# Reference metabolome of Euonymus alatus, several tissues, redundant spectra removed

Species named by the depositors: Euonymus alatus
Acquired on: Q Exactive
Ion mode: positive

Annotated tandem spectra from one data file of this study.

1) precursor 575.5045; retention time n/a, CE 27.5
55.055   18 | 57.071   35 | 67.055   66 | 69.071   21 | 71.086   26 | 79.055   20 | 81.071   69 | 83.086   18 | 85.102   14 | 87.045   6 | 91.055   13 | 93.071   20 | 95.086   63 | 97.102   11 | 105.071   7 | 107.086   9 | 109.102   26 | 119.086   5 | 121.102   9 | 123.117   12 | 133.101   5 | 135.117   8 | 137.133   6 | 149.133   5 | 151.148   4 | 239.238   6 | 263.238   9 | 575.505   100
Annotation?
C37H67O4+; most likely C37H68O5 as [M+H-H2O]+. No structure assigned. Class: Glycerolipids. (p = 0.95).
Annotated peaks: m/z 575.505 C37H67O4+ (precursor); m/z 263.238 C18H31O+; m/z 239.238 C16H31O+; m/z 151.148 C11H19+; m/z 149.133 C11H17+; m/z 137.133 C10H17+; m/z 135.117 C10H15+; m/z 133.101 C10H13+; m/z 123.117 C9H15+; m/z 121.102 C9H13+; m/z 119.086 C9H11+; m/z 109.102 C8H13+; m/z 107.086 C8H11+; m/z 105.071 C8H9+; m/z 97.102 C7H13+; m/z 95.086 C7H11+; m/z 93.071 C7H9+; m/z 91.055 C7H7+; m/z 87.045 C4H7O2+; m/z 85.102 C6H13+; m/z 83.086 C6H11+; m/z 81.071 C6H9+; m/z 79.055 C6H7+; m/z 71.086 C5H11+; m/z 69.071 C5H9+; m/z 67.055 C5H7+; m/z 57.071 C4H9+; m/z 55.055 C4H7+

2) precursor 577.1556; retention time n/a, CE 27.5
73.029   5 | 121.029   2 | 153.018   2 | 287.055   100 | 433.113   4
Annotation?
C27H29O14+; most likely C27H28O14 as [M+H]+. No structure assigned. Class: Flavonoids. (p = 0.88).
Annotated peaks: m/z 287.055 C15H11O6+; m/z 73.029 C3H5O2+

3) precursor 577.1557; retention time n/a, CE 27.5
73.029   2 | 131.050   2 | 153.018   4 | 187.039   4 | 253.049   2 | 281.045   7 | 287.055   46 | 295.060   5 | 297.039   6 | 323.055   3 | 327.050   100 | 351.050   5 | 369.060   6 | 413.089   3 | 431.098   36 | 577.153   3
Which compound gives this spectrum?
C27H29O14+; most likely C27H28O14 as [M+H]+. No structure assigned. (p = 0.85).
Annotated peaks: m/z 577.153 C27H29O14+ (precursor); m/z 431.098 C21H19O10+; m/z 369.060 C19H13O8+; m/z 351.050 C19H11O7+; m/z 327.050 C17H11O7+; m/z 297.039 C16H9O6+; m/z 295.060 C17H11O5+; m/z 287.055 C15H11O6+; m/z 281.045 C16H9O5+; m/z 187.039 C11H7O3+

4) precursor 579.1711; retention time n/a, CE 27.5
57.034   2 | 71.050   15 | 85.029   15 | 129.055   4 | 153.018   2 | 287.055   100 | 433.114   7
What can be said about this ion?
Putatively Kaempferitrin (C27H30O14, [M+H]+): CC1OC(Oc2cc(O)c3c(=O)c(OC4OC(C)C(O)C(O)C4O)c(-c4ccc(O)cc4)oc3c2)C(O)C(O)C1O Isomers are not excluded. (Flavonoids).
Annotated peaks: m/z 433.114 C21H21O10+; m/z 287.055 C15H11O6+; m/z 129.055 C6H9O3+; m/z 85.029 C4H5O2+; m/z 71.050 C4H7O+; m/z 57.034 C3H5O+

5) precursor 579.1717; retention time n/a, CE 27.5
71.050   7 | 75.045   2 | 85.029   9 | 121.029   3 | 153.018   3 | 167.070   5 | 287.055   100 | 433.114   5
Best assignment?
C27H30O14, seen as [M+H]+. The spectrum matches Kaempferitrin, CC1OC(Oc2cc(O)c3c(=O)c(OC4OC(C)C(O)C(O)C4O)c(-c4ccc(O)cc4)oc3c2)C(O)C(O)C1O (MSI level 2). No standard was run, so an isomer is possible. Belongs to Phenylpropanoids and polyketides / Flavonoids.
Annotated peaks: m/z 287.055 C15H11O6+; m/z 153.018 C7H5O4+; m/z 121.029 C7H5O2+; m/z 85.029 C4H5O2+; m/z 71.050 C4H7O+

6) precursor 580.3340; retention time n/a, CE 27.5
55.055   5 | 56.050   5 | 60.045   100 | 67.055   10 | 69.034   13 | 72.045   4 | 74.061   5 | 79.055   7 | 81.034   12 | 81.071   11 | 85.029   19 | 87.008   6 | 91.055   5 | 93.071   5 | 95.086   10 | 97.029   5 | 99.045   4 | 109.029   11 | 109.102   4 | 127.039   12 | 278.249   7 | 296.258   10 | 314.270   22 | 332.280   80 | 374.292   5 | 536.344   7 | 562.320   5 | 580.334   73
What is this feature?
C27H50NO12+; most likely C27H49NO12 as [M+H]+. No structure assigned. (p = 0.98).
Annotated peaks: m/z 580.334 C27H50NO12+ (precursor); m/z 536.344 C26H50NO10+; m/z 374.292 C20H40NO5+; m/z 332.280 C18H38NO4+; m/z 314.270 C18H36NO3+; m/z 296.258 C18H34NO2+; m/z 278.249 C18H32NO+; m/z 127.039 C6H7O3+; m/z 109.102 C8H13+; m/z 109.029 C6H5O2+; m/z 99.045 C5H7O2+; m/z 97.029 C5H5O2+; m/z 95.086 C7H11+; m/z 93.071 C7H9+; m/z 91.055 C7H7+; m/z 87.008 C3H3O3+; m/z 85.029 C4H5O2+; m/z 81.071 C6H9+; m/z 81.034 C5H5O+; m/z 79.055 C6H7+; m/z 74.061 C3H8NO+; m/z 72.045 C3H6NO+; m/z 69.034 C4H5O+; m/z 67.055 C5H7+; m/z 60.045 C2H6NO+; m/z 56.050 C3H6N+; m/z 55.055 C4H7+

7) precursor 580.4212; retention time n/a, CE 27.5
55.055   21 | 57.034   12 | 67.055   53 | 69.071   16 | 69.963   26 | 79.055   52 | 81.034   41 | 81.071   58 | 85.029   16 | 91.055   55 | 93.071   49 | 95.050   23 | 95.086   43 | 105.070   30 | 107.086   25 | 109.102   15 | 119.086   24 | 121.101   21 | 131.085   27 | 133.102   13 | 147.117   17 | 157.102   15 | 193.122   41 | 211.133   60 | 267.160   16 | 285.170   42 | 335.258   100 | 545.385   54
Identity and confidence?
C33H58NO7+; most likely C33H54O7 as [M+NH4]+. No structure assigned. (p = 0.99).
Annotated peaks: m/z 545.385 C33H53O6+; m/z 335.258 C21H35O3+; m/z 285.170 C15H25O5+; m/z 267.160 C15H23O4+; m/z 211.133 C12H19O3+; m/z 193.122 C12H17O2+; m/z 157.102 C12H13+; m/z 147.117 C11H15+; m/z 133.102 C10H13+; m/z 131.085 C10H11+; m/z 121.101 C9H13+; m/z 119.086 C9H11+; m/z 109.102 C8H13+; m/z 107.086 C8H11+; m/z 105.070 C8H9+; m/z 95.086 C7H11+; m/z 95.050 C6H7O+; m/z 93.071 C7H9+; m/z 91.055 C7H7+; m/z 85.029 C4H5O2+; m/z 81.071 C6H9+; m/z 81.034 C5H5O+; m/z 79.055 C6H7+; m/z 69.071 C5H9+; m/z 67.055 C5H7+; m/z 57.034 C3H5O+; m/z 55.055 C4H7+

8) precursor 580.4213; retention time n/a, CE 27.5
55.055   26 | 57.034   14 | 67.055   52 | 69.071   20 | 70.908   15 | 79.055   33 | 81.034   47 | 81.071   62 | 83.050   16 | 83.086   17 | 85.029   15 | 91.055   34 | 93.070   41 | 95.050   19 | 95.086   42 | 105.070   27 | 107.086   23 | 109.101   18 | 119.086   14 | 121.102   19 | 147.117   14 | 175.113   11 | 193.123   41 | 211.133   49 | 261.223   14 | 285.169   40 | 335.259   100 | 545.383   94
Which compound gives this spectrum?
C33H58NO7+; most likely C33H54O7 as [M+NH4]+. No structure assigned. (p = 0.99).
Annotated peaks: m/z 545.383 C33H53O6+; m/z 335.259 C21H35O3+; m/z 285.169 C15H25O5+; m/z 261.223 C18H29O+; m/z 211.133 C12H19O3+; m/z 193.123 C12H17O2+; m/z 175.113 C12H15O+; m/z 147.117 C11H15+; m/z 121.102 C9H13+; m/z 119.086 C9H11+; m/z 109.101 C8H13+; m/z 107.086 C8H11+; m/z 105.070 C8H9+; m/z 95.086 C7H11+; m/z 95.050 C6H7O+; m/z 93.070 C7H9+; m/z 91.055 C7H7+; m/z 85.029 C4H5O2+; m/z 83.086 C6H11+; m/z 83.050 C5H7O+; m/z 81.071 C6H9+; m/z 81.034 C5H5O+; m/z 79.055 C6H7+; m/z 69.071 C5H9+; m/z 67.055 C5H7+; m/z 57.034 C3H5O+; m/z 55.055 C4H7+

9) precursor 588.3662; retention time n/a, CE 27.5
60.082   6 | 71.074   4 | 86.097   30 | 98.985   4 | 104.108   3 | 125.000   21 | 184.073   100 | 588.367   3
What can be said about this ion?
Lipid PC 22:3 (C30H54NO8P, [M+H]+); chains and positions are not fixed. (p = 0.93).
Annotated peaks: m/z 588.367 C30H55NO8P+ (precursor); m/z 184.073 C5H15NO4P+; m/z 125.000 C2H6O4P+; m/z 86.097 C5H12N+; m/z 60.082 C3H10N+

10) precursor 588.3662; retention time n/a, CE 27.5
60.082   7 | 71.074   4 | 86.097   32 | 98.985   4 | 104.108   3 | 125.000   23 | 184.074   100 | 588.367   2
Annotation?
Lipid PC 22:3 (C30H54NO8P, [M+H]+); chains and positions are not fixed. (p = 0.93).
Annotated peaks: m/z 588.367 C30H55NO8P+ (precursor); m/z 184.074 C5H15NO4P+; m/z 125.000 C2H6O4P+; m/z 86.097 C5H12N+; m/z 60.082 C3H10N+

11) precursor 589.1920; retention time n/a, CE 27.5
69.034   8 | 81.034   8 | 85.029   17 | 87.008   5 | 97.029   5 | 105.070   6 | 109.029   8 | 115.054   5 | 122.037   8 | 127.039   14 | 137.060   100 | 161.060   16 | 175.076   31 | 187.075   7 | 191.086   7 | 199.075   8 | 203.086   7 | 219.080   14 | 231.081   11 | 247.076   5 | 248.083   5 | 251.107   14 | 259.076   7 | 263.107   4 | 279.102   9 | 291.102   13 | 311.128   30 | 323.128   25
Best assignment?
Composition C29H33O13+; not identified further. (p = 0.99).
Annotated peaks: m/z 323.128 C20H19O4+; m/z 311.128 C19H19O4+; m/z 291.102 C19H15O3+; m/z 279.102 C18H15O3+; m/z 263.107 C18H15O2+; m/z 259.076 C18H11O2+; m/z 251.107 C17H15O2+; m/z 247.076 C17H11O2+; m/z 231.081 C17H11O+; m/z 219.080 C16H11O+; m/z 203.086 C16H11+; m/z 199.075 C13H11O2+; m/z 191.086 C15H11+; m/z 187.075 C12H11O2+; m/z 175.076 C11H11O2+; m/z 161.060 C10H9O2+; m/z 137.060 C8H9O2+; m/z 127.039 C6H7O3+; m/z 115.054 C9H7+; m/z 109.029 C6H5O2+; m/z 105.070 C8H9+; m/z 97.029 C5H5O2+; m/z 87.008 C3H3O3+; m/z 85.029 C4H5O2+; m/z 81.034 C5H5O+; m/z 69.034 C4H5O+

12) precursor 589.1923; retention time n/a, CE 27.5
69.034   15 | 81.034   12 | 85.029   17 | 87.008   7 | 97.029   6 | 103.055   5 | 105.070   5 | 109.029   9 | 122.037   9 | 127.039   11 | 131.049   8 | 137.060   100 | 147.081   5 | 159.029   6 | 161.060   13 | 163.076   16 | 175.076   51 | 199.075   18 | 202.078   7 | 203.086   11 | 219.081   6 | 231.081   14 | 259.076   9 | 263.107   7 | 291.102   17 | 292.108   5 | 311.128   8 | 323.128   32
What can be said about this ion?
Composition C29H33O13+; not identified further. (p = 0.99).
Annotated peaks: m/z 323.128 C20H19O4+; m/z 311.128 C19H19O4+; m/z 291.102 C19H15O3+; m/z 263.107 C18H15O2+; m/z 259.076 C18H11O2+; m/z 231.081 C17H11O+; m/z 219.081 C16H11O+; m/z 203.086 C16H11+; m/z 199.075 C13H11O2+; m/z 175.076 C11H11O2+; m/z 163.076 C10H11O2+; m/z 161.060 C10H9O2+; m/z 159.029 C6H7O5+; m/z 147.081 C10H11O+; m/z 137.060 C8H9O2+; m/z 131.049 C9H7O+; m/z 127.039 C6H7O3+; m/z 109.029 C6H5O2+; m/z 105.070 C8H9+; m/z 103.055 C8H7+; m/z 97.029 C5H5O2+; m/z 87.008 C3H3O3+; m/z 85.029 C4H5O2+; m/z 81.034 C5H5O+; m/z 69.034 C4H5O+

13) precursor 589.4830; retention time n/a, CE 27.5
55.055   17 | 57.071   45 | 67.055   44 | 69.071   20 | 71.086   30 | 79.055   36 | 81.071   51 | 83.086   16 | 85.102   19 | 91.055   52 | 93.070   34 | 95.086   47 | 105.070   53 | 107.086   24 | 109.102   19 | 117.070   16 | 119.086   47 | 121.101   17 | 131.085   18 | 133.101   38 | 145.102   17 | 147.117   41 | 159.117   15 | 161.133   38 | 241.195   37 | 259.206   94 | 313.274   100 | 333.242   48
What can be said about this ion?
C37H65O5+; most likely C37H64O5 as [M+H]+. No structure assigned. Class: Glycerolipids. (p = 0.91).
Annotated peaks: m/z 333.242 C21H33O3+; m/z 313.274 C19H37O3+; m/z 259.206 C18H27O+; m/z 241.195 C18H25+; m/z 161.133 C12H17+; m/z 159.117 C12H15+; m/z 147.117 C11H15+; m/z 145.102 C11H13+; m/z 133.101 C10H13+; m/z 131.085 C10H11+; m/z 121.101 C9H13+; m/z 119.086 C9H11+; m/z 117.070 C9H9+; m/z 109.102 C8H13+; m/z 107.086 C8H11+; m/z 105.070 C8H9+; m/z 95.086 C7H11+; m/z 93.070 C7H9+; m/z 91.055 C7H7+; m/z 85.102 C6H13+; m/z 83.086 C6H11+; m/z 81.071 C6H9+; m/z 79.055 C6H7+; m/z 71.086 C5H11+; m/z 69.071 C5H9+; m/z 67.055 C5H7+; m/z 57.071 C4H9+; m/z 55.055 C4H7+

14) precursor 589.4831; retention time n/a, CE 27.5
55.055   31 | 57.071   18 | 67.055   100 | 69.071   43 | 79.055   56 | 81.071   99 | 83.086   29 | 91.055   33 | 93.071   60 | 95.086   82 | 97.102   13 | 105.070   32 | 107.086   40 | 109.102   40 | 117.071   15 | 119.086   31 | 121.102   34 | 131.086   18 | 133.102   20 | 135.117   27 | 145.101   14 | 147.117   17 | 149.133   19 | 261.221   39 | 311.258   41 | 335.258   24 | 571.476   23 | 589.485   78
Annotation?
Tentative composition C37H65O5+.
Annotated peaks: m/z 589.485 C37H65O5+ (precursor); m/z 571.476 C37H63O4+; m/z 335.258 C21H35O3+; m/z 311.258 C19H35O3+; m/z 261.221 C18H29O+; m/z 149.133 C11H17+; m/z 147.117 C11H15+; m/z 145.101 C11H13+; m/z 135.117 C10H15+; m/z 133.102 C10H13+; m/z 131.086 C10H11+; m/z 121.102 C9H13+; m/z 119.086 C9H11+; m/z 117.071 C9H9+; m/z 109.102 C8H13+; m/z 107.086 C8H11+; m/z 105.070 C8H9+; m/z 97.102 C7H13+; m/z 95.086 C7H11+; m/z 93.071 C7H9+; m/z 91.055 C7H7+; m/z 83.086 C6H11+; m/z 81.071 C6H9+; m/z 79.055 C6H7+; m/z 69.071 C5H9+; m/z 67.055 C5H7+; m/z 57.071 C4H9+; m/z 55.055 C4H7+

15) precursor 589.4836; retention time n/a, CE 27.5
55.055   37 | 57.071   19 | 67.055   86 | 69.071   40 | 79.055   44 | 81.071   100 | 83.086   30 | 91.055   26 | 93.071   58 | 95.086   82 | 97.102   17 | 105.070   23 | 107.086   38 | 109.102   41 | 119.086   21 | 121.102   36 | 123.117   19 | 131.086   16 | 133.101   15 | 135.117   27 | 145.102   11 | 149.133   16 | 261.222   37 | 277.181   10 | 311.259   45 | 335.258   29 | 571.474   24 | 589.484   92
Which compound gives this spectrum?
Tentative composition C37H65O5+.
Annotated peaks: m/z 589.484 C37H65O5+ (precursor); m/z 571.474 C37H63O4+; m/z 335.258 C21H35O3+; m/z 311.259 C19H35O3+; m/z 277.181 C17H25O3+; m/z 261.222 C18H29O+; m/z 149.133 C11H17+; m/z 145.102 C11H13+; m/z 135.117 C10H15+; m/z 133.101 C10H13+; m/z 131.086 C10H11+; m/z 123.117 C9H15+; m/z 121.102 C9H13+; m/z 119.086 C9H11+; m/z 109.102 C8H13+; m/z 107.086 C8H11+; m/z 105.070 C8H9+; m/z 97.102 C7H13+; m/z 95.086 C7H11+; m/z 93.071 C7H9+; m/z 91.055 C7H7+; m/z 83.086 C6H11+; m/z 81.071 C6H9+; m/z 79.055 C6H7+; m/z 69.071 C5H9+; m/z 67.055 C5H7+; m/z 57.071 C4H9+; m/z 55.055 C4H7+

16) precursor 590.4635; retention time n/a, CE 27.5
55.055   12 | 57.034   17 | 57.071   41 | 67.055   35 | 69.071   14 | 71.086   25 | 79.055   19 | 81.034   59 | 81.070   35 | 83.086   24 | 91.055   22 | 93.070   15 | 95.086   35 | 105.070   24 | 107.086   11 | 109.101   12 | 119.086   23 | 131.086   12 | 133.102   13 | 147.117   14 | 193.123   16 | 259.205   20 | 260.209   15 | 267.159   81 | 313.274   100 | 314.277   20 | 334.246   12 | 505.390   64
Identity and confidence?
C32H64NO8+; most likely C32H60O8 as [M+NH4]+. No structure assigned. (p = 0.92).
Annotated peaks: m/z 505.390 C31H53O5+; m/z 313.274 C19H37O3+; m/z 267.159 C15H23O4+; m/z 193.123 C12H17O2+; m/z 147.117 C11H15+; m/z 133.102 C10H13+; m/z 131.086 C10H11+; m/z 119.086 C9H11+; m/z 109.101 C8H13+; m/z 107.086 C8H11+; m/z 105.070 C8H9+; m/z 95.086 C7H11+; m/z 93.070 C7H9+; m/z 91.055 C7H7+; m/z 83.086 C6H11+; m/z 81.070 C6H9+; m/z 81.034 C5H5O+; m/z 79.055 C6H7+; m/z 71.086 C5H11+; m/z 69.071 C5H9+; m/z 67.055 C5H7+; m/z 57.071 C4H9+; m/z 57.034 C3H5O+; m/z 55.055 C4H7+

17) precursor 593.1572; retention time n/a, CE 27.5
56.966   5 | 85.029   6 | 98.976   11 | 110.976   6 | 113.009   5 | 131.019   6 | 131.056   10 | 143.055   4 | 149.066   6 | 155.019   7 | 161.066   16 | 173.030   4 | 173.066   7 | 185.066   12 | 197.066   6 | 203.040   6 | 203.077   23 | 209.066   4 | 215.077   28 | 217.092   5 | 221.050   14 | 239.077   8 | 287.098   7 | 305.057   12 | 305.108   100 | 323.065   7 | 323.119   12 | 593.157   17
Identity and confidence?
Unknown.

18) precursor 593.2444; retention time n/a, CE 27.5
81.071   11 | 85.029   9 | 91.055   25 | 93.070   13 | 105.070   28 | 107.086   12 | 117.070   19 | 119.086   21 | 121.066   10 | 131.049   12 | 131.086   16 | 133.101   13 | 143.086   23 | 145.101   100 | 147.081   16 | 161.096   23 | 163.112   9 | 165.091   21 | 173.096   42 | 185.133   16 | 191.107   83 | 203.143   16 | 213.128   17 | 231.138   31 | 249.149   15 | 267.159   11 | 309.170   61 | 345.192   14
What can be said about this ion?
Tentative composition C26H41O15+. (p = 0.73).
Annotated peaks: m/z 345.192 C17H29O7+; m/z 309.170 C17H25O5+; m/z 249.149 C15H21O3+; m/z 231.138 C15H19O2+; m/z 213.128 C15H17O+; m/z 203.143 C14H19O+; m/z 191.107 C12H15O2+; m/z 185.133 C14H17+; m/z 173.096 C12H13O+; m/z 165.091 C10H13O2+; m/z 163.112 C11H15O+; m/z 161.096 C11H13O+; m/z 147.081 C10H11O+; m/z 145.101 C11H13+; m/z 143.086 C11H11+; m/z 133.101 C10H13+; m/z 131.086 C10H11+; m/z 131.049 C9H7O+; m/z 121.066 C8H9O+; m/z 119.086 C9H11+; m/z 117.070 C9H9+; m/z 107.086 C8H11+; m/z 105.070 C8H9+; m/z 93.070 C7H9+; m/z 91.055 C7H7+; m/z 85.029 C4H5O2+; m/z 81.071 C6H9+

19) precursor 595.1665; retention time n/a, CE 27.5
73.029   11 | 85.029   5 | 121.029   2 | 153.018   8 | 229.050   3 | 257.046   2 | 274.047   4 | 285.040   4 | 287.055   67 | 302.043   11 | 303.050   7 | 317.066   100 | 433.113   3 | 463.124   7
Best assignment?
Composition C27H31O15+; not identified further. (p = 1.00).
Annotated peaks: m/z 463.124 C22H23O11+; m/z 317.066 C16H13O7+; m/z 303.050 C15H11O7+; m/z 302.043 C15H10O7+•; m/z 287.055 C15H11O6+; m/z 153.018 C7H5O4+; m/z 85.029 C4H5O2+; m/z 73.029 C3H5O2+

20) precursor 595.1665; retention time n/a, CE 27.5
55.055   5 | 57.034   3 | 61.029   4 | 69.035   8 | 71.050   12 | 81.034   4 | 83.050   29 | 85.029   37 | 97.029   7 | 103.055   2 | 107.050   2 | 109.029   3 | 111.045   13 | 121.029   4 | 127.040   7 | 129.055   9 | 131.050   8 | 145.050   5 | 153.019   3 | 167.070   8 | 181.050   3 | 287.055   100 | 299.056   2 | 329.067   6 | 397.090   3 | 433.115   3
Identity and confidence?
Composition C27H31O15+; not identified further. Class: Flavonoids. (p = 1.00).
Annotated peaks: m/z 329.067 C17H13O7+; m/z 287.055 C15H11O6+; m/z 167.070 C9H11O3+; m/z 145.050 C6H9O4+; m/z 131.050 C9H7O+; m/z 129.055 C6H9O3+; m/z 127.040 C6H7O3+; m/z 111.045 C6H7O2+; m/z 97.029 C5H5O2+; m/z 85.029 C4H5O2+; m/z 83.050 C5H7O+; m/z 71.050 C4H7O+; m/z 69.035 C4H5O+; m/z 55.055 C4H7+
